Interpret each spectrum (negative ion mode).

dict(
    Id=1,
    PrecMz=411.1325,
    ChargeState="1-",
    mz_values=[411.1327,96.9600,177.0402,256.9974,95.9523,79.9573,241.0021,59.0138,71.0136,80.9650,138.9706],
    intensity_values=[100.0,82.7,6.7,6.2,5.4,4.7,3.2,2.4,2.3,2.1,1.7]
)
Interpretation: Ion C16H27O10S-, likely [M-H]- of C16H28O10S; structure open. CE 27.5.
Peaks:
m/z 96.9600 HO4S-
m/z 177.0402 C6H9O6-
m/z 256.9974 C6H9O9S- loss of C10H18O
m/z 411.1327 precursor

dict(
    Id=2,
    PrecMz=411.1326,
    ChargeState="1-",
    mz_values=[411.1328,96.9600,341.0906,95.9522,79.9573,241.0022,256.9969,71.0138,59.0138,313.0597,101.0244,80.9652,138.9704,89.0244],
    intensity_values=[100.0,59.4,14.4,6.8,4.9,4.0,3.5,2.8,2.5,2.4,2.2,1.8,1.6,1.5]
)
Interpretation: Ion C16H27O10S-, likely [M-H]- of C16H28O10S; structure open. CE 27.5.
Peaks:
m/z 59.0138 C2H3O2-
m/z 71.0138 C3H3O2-
m/z 96.9600 HO4S-
m/z 241.0022 C6H9O8S- loss of C10H18O2
m/z 256.9969 C6H9O9S- loss of C10H18O
m/z 313.0597 C10H17O9S- loss of C6H10O
m/z 411.1328 precursor

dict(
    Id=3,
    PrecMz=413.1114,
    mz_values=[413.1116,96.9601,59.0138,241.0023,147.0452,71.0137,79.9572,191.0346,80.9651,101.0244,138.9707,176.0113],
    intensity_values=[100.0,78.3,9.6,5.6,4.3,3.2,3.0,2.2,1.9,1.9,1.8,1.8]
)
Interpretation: No confident match or formula. CE 27.5.

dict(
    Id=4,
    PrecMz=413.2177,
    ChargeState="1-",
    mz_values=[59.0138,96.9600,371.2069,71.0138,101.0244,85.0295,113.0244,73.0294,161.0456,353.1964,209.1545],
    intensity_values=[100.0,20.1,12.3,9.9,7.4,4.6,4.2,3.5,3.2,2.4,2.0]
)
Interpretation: Ion C21H33O8-, likely [M-H]- of C21H34O8; structure open. CE 27.5.
Structure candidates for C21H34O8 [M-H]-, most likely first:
CC(=O)OC1C(OC(C)CCC2C(C)=CC(=O)CC2(C)C)OC(CO)C(O)C1O (in silico) (10%)
not listed (90%)
Peaks:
m/z 59.0138 C2H3O2-
m/z 71.0138 C3H3O2-
m/z 85.0295 C4H5O2-
m/z 101.0244 C4H5O3-
m/z 113.0244 C5H5O3-

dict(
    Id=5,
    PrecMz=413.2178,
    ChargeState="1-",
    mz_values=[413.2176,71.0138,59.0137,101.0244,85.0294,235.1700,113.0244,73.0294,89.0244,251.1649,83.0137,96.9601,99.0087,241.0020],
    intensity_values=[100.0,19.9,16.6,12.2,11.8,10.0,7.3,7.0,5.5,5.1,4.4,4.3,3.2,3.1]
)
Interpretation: Ion C21H33O8-, likely [M-H]- of C21H34O8; structure open. Likely class: Prenol lipids. CE 27.5.
Peaks:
m/z 59.0137 C2H3O2-
m/z 71.0138 C3H3O2-
m/z 73.0294 C3H5O2-
m/z 83.0137 C4H3O2-
m/z 85.0294 C4H5O2-
m/z 89.0244 C3H5O3-
m/z 99.0087 C4H3O3-
m/z 101.0244 C4H5O3-
m/z 113.0244 C5H5O3-
m/z 235.1700 C15H23O2- loss of C6H10O6
m/z 251.1649 C15H23O3- loss of C6H10O5
m/z 413.2176 precursor

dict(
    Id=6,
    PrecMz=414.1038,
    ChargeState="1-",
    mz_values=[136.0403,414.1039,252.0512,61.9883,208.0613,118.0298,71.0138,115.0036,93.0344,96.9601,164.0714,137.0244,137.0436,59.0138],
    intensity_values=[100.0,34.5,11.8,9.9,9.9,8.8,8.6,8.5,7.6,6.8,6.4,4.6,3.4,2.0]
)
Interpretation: Ion C17H20NO11-, likely [M-H]- of C17H21NO11; structure open. Likely class: Carboxylic acids and derivatives. CE 27.5.
Structure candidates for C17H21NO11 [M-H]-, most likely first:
O=C(O)CC(NC(=O)c1ccccc1OC1OC(CO)C(O)C(O)C1O)C(=O)O (in silico) (22%)
not listed (78%)
Peaks:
m/z 71.0138 C3H3O2-
m/z 93.0344 C6H5O-
m/z 115.0036 C4H3O4-
m/z 118.0298 C7H4NO-
m/z 136.0403 C7H6NO2-
m/z 137.0244 C7H5O3-
m/z 164.0714 C9H10NO2-
m/z 208.0613 C10H10NO4-
m/z 252.0512 C11H10NO6- loss of C6H10O5
m/z 414.1039 precursor

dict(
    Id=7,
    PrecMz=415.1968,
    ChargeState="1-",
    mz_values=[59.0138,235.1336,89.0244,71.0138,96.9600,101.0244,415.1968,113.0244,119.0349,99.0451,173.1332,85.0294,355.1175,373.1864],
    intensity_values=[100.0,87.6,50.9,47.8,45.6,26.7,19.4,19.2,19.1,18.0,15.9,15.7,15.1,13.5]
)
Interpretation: Ion C20H31O9-, likely [M-H]- of C20H32O9; structure open. CE 27.5.
Peaks:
m/z 59.0138 C2H3O2-
m/z 71.0138 C3H3O2-
m/z 85.0294 C4H5O2-
m/z 89.0244 C3H5O3-
m/z 99.0451 C5H7O2-
m/z 101.0244 C4H5O3-
m/z 113.0244 C5H5O3-
m/z 119.0349 C4H7O4-
m/z 173.1332 C13H17-
m/z 235.1336 C14H19O3- loss of C6H12O6
m/z 373.1864 C18H29O8- loss of C2H2O
m/z 415.1968 precursor

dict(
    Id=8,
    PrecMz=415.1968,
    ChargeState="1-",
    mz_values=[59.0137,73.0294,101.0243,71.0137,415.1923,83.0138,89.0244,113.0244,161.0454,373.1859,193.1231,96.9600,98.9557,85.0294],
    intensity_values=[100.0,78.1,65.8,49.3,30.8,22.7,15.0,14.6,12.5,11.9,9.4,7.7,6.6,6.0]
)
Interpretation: Ion C20H31O9-, likely [M-H]- of C20H32O9; structure open. CE 27.5.
Peaks:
m/z 59.0137 C2H3O2-
m/z 71.0137 C3H3O2-
m/z 73.0294 C3H5O2-
m/z 83.0138 C4H3O2-
m/z 85.0294 C4H5O2-
m/z 89.0244 C3H5O3-
m/z 101.0243 C4H5O3-
m/z 113.0244 C5H5O3-
m/z 161.0454 C6H9O5-
m/z 193.1231 C12H17O2-

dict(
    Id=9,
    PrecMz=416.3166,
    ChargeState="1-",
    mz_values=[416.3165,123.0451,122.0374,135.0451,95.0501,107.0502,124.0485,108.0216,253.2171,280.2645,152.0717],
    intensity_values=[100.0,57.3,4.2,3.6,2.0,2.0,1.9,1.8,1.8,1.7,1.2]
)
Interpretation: Lipid FA 18:1 amide of dopamine (C26H43NO3, [M-H]-), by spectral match. Class: N-acyl amide. CE 27.5.
Peaks:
m/z 95.0501 C6H7O-
m/z 107.0502 C7H7O-
m/z 123.0451 C7H7O2-
m/z 135.0451 C8H7O2-
m/z 152.0717 C8H10NO2-
m/z 280.2645 C18H34NO- loss of C8H8O2
m/z 416.3165 precursor

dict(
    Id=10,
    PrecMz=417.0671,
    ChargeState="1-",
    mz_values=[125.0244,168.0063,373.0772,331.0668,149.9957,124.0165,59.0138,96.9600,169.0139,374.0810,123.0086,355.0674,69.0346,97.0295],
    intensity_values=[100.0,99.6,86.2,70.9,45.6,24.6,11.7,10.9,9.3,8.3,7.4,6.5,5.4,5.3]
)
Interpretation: Ion C16H17O13-, likely [M-H]- of C16H18O13; structure open. CE 27.5.
Peaks:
m/z 59.0138 C2H3O2-
m/z 69.0346 C4H5O-
m/z 97.0295 C5H5O2-
m/z 124.0165 C6H4O3-•
m/z 125.0244 C6H5O3-
m/z 168.0063 C7H4O5-•
m/z 169.0139 C7H5O5-
m/z 331.0668 C13H15O10- loss of C3H2O3
m/z 355.0674 C15H15O10- loss of CH2O3
m/z 373.0772 C15H17O11- loss of CO2

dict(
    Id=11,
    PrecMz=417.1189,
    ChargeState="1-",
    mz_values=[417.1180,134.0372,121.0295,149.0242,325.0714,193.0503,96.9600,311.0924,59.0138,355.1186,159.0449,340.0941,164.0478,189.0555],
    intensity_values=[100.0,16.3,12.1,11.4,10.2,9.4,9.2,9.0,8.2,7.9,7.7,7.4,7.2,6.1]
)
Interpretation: Composition C21H21O9-; not identified further. CE 27.5.
Peaks:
m/z 59.0138 C2H3O2-
m/z 121.0295 C7H5O2-
m/z 134.0372 C8H6O2-•
m/z 149.0242 C8H5O3-
m/z 159.0449 C10H7O2-
m/z 164.0478 C9H8O3-•
m/z 189.0555 C11H9O3-
m/z 193.0503 C10H9O4-
m/z 311.0924 C18H15O5- loss of C3H6O4
m/z 325.0714 C18H13O6- loss of C3H8O3
m/z 355.1186 C20H19O6- loss of CH2O3
m/z 417.1180 precursor

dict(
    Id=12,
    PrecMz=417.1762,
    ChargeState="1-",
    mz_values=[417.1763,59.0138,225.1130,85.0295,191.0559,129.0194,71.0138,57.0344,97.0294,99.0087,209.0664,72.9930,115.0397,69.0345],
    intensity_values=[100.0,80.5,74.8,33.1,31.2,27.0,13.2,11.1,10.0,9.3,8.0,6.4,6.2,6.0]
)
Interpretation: Composition C19H29O10-; not identified further. CE 27.5.
Peaks:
m/z 57.0344 C3H5O-
m/z 59.0138 C2H3O2-
m/z 69.0345 C4H5O-
m/z 71.0138 C3H3O2-
m/z 72.9930 C2HO3-
m/z 85.0295 C4H5O2-
m/z 97.0294 C5H5O2-
m/z 99.0087 C4H3O3-
m/z 115.0397 C5H7O3-
m/z 129.0194 C5H5O4-
m/z 191.0559 C7H11O6-
m/z 209.0664 C7H13O7-
m/z 225.1130 C12H17O4- loss of C7H12O6
m/z 417.1763 precursor

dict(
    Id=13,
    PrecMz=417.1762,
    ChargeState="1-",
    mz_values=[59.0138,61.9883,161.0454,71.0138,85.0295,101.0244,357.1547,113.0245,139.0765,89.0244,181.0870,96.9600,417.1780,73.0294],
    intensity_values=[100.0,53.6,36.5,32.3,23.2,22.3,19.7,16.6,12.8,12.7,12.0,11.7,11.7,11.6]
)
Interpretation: Composition C19H29O10-; not identified further. CE 27.5.
Peaks:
m/z 59.0138 C2H3O2-
m/z 71.0138 C3H3O2-
m/z 73.0294 C3H5O2-
m/z 85.0295 C4H5O2-
m/z 89.0244 C3H5O3-
m/z 101.0244 C4H5O3-
m/z 113.0245 C5H5O3-
m/z 139.0765 C8H11O2-
m/z 161.0454 C6H9O5-
m/z 181.0870 C10H13O3-
m/z 417.1780 precursor

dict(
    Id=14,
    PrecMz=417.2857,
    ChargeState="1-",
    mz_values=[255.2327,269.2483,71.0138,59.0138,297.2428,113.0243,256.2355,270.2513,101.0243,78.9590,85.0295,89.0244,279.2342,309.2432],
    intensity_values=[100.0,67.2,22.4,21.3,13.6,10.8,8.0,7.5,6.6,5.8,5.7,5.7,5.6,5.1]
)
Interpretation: Ion C22H41O7-, likely [M-H]- of C22H42O7; structure open. CE 27.5.
Structure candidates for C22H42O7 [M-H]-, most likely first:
CCCCCCCCCCCCCCCC(=O)C1(O)OC(CO)C(O)C(O)C1O (24%)
CCCCCCCCCCCCCCCC(=O)C(O)C(=O)C(O)C(O)C(O)CO (in silico) (4%)
not listed (72%)
Peaks:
m/z 59.0138 C2H3O2-
m/z 71.0138 C3H3O2-
m/z 85.0295 C4H5O2-
m/z 89.0244 C3H5O3-
m/z 101.0243 C4H5O3-
m/z 113.0243 C5H5O3-
m/z 255.2327 C16H31O2- loss of C6H10O5
m/z 269.2483 C17H33O2- loss of C5H8O5
m/z 279.2342 C18H31O2- loss of C4H10O5
m/z 309.2432 C19H33O3- loss of C3H8O4

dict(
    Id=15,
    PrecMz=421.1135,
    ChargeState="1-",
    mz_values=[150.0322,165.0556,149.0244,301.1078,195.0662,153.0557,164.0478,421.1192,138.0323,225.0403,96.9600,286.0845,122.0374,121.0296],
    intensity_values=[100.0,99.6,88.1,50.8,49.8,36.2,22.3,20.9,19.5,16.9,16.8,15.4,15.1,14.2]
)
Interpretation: Ion C20H21O10-, likely [M-H]- of C20H22O10; structure open. CE 27.5.
Peaks:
m/z 121.0296 C7H5O2-
m/z 122.0374 C7H6O2-•
m/z 138.0323 C7H6O3-•
m/z 149.0244 C8H5O3-
m/z 150.0322 C8H6O3-•
m/z 153.0557 C8H9O3-
m/z 164.0478 C9H8O3-•
m/z 165.0556 C9H9O3-
m/z 195.0662 C10H11O4-
m/z 225.0403 C10H9O6- loss of C10H12O4
m/z 286.0845 C16H14O5-•
m/z 301.1078 C17H17O5- loss of C3H4O5
m/z 421.1192 precursor

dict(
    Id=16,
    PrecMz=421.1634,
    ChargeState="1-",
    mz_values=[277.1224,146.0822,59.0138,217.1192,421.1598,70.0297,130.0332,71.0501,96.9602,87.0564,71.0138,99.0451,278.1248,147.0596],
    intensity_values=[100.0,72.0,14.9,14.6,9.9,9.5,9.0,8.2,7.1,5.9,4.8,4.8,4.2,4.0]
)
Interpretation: Ion C17H29N2O8S-, likely [M-H]- of C17H30N2O8S; structure open. CE 27.5.
Structure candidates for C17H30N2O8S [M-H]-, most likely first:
COC(=O)CC(SCCNC(=O)CCNC(=O)C(O)C(C)(C)CO)C(=O)OC (8%)
CC(C)(CO)C(O)C(=O)NCCC(=O)NCCSC(=O)CC(O)CCC(=O)O (4%)
not listed (88%)
Peaks:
m/z 59.0138 C2H3O2-
m/z 70.0297 C3H4NO-
m/z 71.0138 C3H3O2-
m/z 71.0501 C4H7O-
m/z 87.0564 C3H7N2O-
m/z 96.9602 HO4S-
m/z 99.0451 C5H7O2-
m/z 130.0332 C5H8NOS-
m/z 146.0822 C6H12NO3-
m/z 147.0596 C5H11N2OS-
m/z 217.1192 C9H17N2O4-
m/z 277.1224 C11H21N2O4S- loss of C6H8O4

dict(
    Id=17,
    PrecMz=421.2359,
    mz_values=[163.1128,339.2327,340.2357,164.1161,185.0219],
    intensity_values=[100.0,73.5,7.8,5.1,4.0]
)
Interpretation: Not annotated. CE 27.5.

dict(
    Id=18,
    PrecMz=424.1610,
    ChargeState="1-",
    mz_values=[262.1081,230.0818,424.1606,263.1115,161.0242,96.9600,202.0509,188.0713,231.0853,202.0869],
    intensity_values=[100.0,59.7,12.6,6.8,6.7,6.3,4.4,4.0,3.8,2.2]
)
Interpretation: Ion C20H26NO9-, likely [M-H]- of C20H27NO9; structure open. CE 27.5.
Peaks:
m/z 161.0242 C9H5O3-
m/z 188.0713 C11H10NO2-
m/z 202.0509 C11H8NO3-
m/z 230.0818 C13H12NO3- loss of C7H14O6
m/z 262.1081 C14H16NO4- loss of C6H10O5
m/z 424.1606 precursor

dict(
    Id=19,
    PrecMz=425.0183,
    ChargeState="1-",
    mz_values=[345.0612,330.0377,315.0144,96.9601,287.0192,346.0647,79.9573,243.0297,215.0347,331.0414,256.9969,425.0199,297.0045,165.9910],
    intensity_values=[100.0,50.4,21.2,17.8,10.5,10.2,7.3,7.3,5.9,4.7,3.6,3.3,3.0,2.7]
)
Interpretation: Ion C17H13O11S-, likely [M-H]- of C17H14O11S; structure open. Likely class: Flavonoids. CE 27.5.
Peaks:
m/z 96.9601 HO4S-
m/z 215.0347 C12H7O4-
m/z 243.0297 C13H7O5- loss of C4H6O6S
m/z 330.0377 C16H10O8-•
m/z 345.0612 C17H13O8- loss of SO3
m/z 425.0199 precursor

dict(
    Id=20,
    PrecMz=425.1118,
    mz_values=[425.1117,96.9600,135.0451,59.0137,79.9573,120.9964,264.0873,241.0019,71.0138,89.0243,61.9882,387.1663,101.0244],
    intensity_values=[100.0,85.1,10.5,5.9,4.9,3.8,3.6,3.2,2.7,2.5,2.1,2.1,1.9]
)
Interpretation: Unknown. CE 27.5.

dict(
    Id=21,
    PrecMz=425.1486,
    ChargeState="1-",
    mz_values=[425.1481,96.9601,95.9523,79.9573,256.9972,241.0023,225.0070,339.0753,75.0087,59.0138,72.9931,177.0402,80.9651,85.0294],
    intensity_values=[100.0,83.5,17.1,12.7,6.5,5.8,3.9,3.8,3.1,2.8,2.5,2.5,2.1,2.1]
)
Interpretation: Ion C17H29O10S-, likely [M-H]- of C17H30O10S; structure open. CE 27.5.
Peaks:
m/z 96.9601 HO4S-
m/z 225.0070 C6H9O7S-
m/z 241.0023 C6H9O8S- loss of C11H20O2
m/z 256.9972 C6H9O9S- loss of C11H20O
m/z 339.0753 C12H19O9S- loss of C5H10O
m/z 425.1481 precursor

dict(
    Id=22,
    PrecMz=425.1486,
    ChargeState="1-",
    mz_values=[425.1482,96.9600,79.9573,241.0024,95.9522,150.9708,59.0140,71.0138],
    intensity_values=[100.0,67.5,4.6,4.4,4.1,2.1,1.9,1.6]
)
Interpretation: Ion C17H29O10S-, likely [M-H]- of C17H30O10S; structure open. CE 27.5.
Peaks:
m/z 96.9600 HO4S-
m/z 241.0024 C6H9O8S- loss of C11H20O2
m/z 425.1482 precursor

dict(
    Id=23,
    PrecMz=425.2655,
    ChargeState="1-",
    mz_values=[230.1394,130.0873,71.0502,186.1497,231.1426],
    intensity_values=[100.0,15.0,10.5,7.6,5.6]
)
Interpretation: Ion C22H37N2O6-, likely [M-H]- of C22H38N2O6; structure open. Likely class: Peptidomimetics. CE 27.5.
Structure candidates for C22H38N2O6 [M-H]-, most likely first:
Angolide, CCC(C)C1N=C(O)C(C(C)C)OC(=O)C(C(C)CC)N=C(O)C(C(C)C)OC1=O (34%)
CC(C)CC1NC(=O)C(C(C)C)OC(=O)C(CC(C)C)NC(=O)C(C(C)C)OC1=O (in silico) (6%)
CC(C)C1OC(=O)C(C(C)C)N(C)C(=O)C(C(C)C)OC(=O)C(C(C)C)N(C)C1=O (6%)
not listed (54%)
Peaks:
m/z 71.0502 C4H7O-
m/z 130.0873 C6H12NO2-
m/z 186.1497 C10H20NO2-
m/z 230.1394 C11H20NO4- loss of C11H17NO2

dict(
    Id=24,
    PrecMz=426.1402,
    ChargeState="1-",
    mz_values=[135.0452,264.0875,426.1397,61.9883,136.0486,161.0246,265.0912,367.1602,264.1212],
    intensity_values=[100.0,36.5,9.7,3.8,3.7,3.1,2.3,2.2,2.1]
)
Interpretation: Ion C19H24NO10-, likely [M-H]- of C19H25NO10; structure open. Likely class: Organooxygen compounds. CE 27.5.
Structure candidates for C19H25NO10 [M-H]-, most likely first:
O=C(O)CCCNC(=O)C=Cc1ccc(O)c(OC2OC(CO)C(O)C(O)C2O)c1 (in silico) (10%)
O=C(O)CCCNC(=O)C=Cc1ccc(OC2OC(CO)C(O)C(O)C2O)c(O)c1 (in silico) (8%)
not listed (82%)
Peaks:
m/z 135.0452 C8H7O2-
m/z 264.0875 C13H14NO5- loss of C6H10O5
m/z 426.1397 precursor

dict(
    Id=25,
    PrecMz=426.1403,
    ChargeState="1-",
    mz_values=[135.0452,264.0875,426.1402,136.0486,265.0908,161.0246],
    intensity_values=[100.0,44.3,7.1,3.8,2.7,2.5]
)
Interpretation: Ion C19H24NO10-, likely [M-H]- of C19H25NO10; structure open. Likely class: Organooxygen compounds. CE 27.5.
Structure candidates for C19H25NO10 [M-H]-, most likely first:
O=C(O)CCCNC(=O)C=Cc1ccc(O)c(OC2OC(CO)C(O)C(O)C2O)c1 (in silico) (10%)
O=C(O)CCCNC(=O)C=Cc1ccc(OC2OC(CO)C(O)C(O)C2O)c(O)c1 (in silico) (8%)
not listed (82%)
Peaks:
m/z 135.0452 C8H7O2-
m/z 264.0875 C13H14NO5- loss of C6H10O5
m/z 426.1402 precursor

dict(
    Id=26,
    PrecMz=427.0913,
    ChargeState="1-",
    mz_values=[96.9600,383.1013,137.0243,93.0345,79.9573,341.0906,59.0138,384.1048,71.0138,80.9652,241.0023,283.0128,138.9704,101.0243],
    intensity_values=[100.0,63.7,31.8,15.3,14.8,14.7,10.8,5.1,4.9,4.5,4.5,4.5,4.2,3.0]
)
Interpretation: Ion C15H23O12S-, likely [M-H]- of C15H24O12S; structure open. CE 27.5.
Peaks:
m/z 59.0138 C2H3O2-
m/z 71.0138 C3H3O2-
m/z 80.9652 HO3S-
m/z 93.0345 C6H5O-
m/z 96.9600 HO4S-
m/z 137.0243 C7H5O3-
m/z 138.9704 C2H3O5S-
m/z 241.0023 C6H9O8S- loss of C9H14O4
m/z 283.0128 C8H11O9S- loss of C7H12O3
m/z 383.1013 C14H23O10S- loss of CO2

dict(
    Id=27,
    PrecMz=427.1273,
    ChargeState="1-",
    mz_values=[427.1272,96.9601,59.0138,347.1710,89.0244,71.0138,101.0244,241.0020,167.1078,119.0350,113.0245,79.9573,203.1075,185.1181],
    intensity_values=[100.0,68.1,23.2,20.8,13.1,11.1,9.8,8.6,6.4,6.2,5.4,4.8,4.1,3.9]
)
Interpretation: Ion C16H27O11S-, likely [M-H]- of C16H28O11S; structure open. CE 27.5.
Peaks:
m/z 59.0138 C2H3O2-
m/z 71.0138 C3H3O2-
m/z 89.0244 C3H5O3-
m/z 96.9601 HO4S-
m/z 101.0244 C4H5O3-
m/z 113.0245 C5H5O3-
m/z 119.0350 C4H7O4-
m/z 167.1078 C10H15O2-
m/z 185.1181 C10H17O3-
m/z 203.1075 C13H15O2-
m/z 241.0020 C6H9O8S- loss of C10H18O3
m/z 347.1710 C16H27O8- loss of SO3
m/z 427.1272 precursor

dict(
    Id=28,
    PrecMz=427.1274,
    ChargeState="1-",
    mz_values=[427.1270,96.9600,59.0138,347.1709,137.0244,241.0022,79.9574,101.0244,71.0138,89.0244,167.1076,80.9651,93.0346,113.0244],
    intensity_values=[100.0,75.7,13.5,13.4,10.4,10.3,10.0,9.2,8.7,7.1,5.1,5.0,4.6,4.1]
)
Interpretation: Ion C16H27O11S-, likely [M-H]- of C16H28O11S; structure open. CE 27.5.
Peaks:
m/z 59.0138 C2H3O2-
m/z 71.0138 C3H3O2-
m/z 80.9651 HO3S-
m/z 89.0244 C3H5O3-
m/z 93.0346 C6H5O-
m/z 96.9600 HO4S-
m/z 101.0244 C4H5O3-
m/z 113.0244 C5H5O3-
m/z 137.0244 C7H5O3-
m/z 167.1076 C10H15O2-
m/z 241.0022 C6H9O8S- loss of C10H18O3
m/z 347.1709 C16H27O8- loss of SO3
m/z 427.1270 precursor

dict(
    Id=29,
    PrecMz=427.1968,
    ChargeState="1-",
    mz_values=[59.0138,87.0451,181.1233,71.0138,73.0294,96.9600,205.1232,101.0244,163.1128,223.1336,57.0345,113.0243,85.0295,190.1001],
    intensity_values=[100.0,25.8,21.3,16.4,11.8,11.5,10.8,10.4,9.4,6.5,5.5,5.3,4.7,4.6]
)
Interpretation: Ion C21H31O9-, likely [M-H]- of C21H32O9; structure open. Likely class: Prenol lipids. CE 27.5.
Peaks:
m/z 57.0345 C3H5O-
m/z 59.0138 C2H3O2-
m/z 71.0138 C3H3O2-
m/z 73.0294 C3H5O2-
m/z 85.0295 C4H5O2-
m/z 87.0451 C4H7O2-
m/z 101.0244 C4H5O3-
m/z 113.0243 C5H5O3-
m/z 163.1128 C11H15O-
m/z 181.1233 C11H17O2-
m/z 205.1232 C13H17O2-
m/z 223.1336 C13H19O3-

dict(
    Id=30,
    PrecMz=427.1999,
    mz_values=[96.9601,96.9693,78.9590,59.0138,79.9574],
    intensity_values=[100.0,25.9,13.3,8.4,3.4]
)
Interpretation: No confident match or formula. CE 27.5.

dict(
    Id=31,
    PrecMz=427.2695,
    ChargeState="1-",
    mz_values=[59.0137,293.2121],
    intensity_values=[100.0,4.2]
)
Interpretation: Composition C23H39O7-; not identified further. CE 27.5.
Peaks:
m/z 59.0137 C2H3O2-
m/z 293.2121 C18H29O3- loss of C5H10O4

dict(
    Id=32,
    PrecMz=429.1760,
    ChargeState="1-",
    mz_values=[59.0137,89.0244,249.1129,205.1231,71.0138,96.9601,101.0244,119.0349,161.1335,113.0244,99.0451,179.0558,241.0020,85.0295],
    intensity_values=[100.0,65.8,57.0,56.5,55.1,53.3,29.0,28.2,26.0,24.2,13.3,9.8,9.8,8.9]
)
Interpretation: Level 3: related to the [M-H]- ion of 12:4+3O fatty acyl hexoside, O=C(O)CC1CCC(=O)C1CC=CCCOC1OC(CO)C(O)C(O)C1O, with +C2H2O (+42.0106 Da). Formula C20H30O10, [M-H]-. The scaffold is a hypothesis. CE 27.5.
Peaks:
m/z 59.0137 C2H3O2-
m/z 71.0138 C3H3O2-
m/z 85.0295 C4H5O2-
m/z 89.0244 C3H5O3-
m/z 99.0451 C5H7O2-
m/z 101.0244 C4H5O3-
m/z 113.0244 C5H5O3-
m/z 119.0349 C4H7O4-
m/z 205.1231 C13H17O2-
m/z 249.1129 C14H17O4- loss of C6H12O6

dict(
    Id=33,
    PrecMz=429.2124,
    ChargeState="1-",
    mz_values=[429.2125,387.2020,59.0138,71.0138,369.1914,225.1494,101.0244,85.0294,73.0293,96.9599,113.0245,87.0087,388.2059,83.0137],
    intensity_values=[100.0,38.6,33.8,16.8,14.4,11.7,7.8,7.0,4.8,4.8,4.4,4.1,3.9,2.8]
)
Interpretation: Composition C21H33O9-; not identified further. CE 27.5.
Peaks:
m/z 59.0138 C2H3O2-
m/z 71.0138 C3H3O2-
m/z 73.0293 C3H5O2-
m/z 83.0137 C4H3O2-
m/z 85.0294 C4H5O2-
m/z 87.0087 C3H3O3-
m/z 101.0244 C4H5O3-
m/z 113.0245 C5H5O3-
m/z 225.1494 C13H21O3-
m/z 387.2020 C19H31O8- loss of C2H2O
m/z 429.2125 precursor

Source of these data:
Source given for the study: Bassia scoparia
Instrument: Q Exactive
Project: Reference metabolome of Bassia scoparia, several tissues, redundant spectra removed
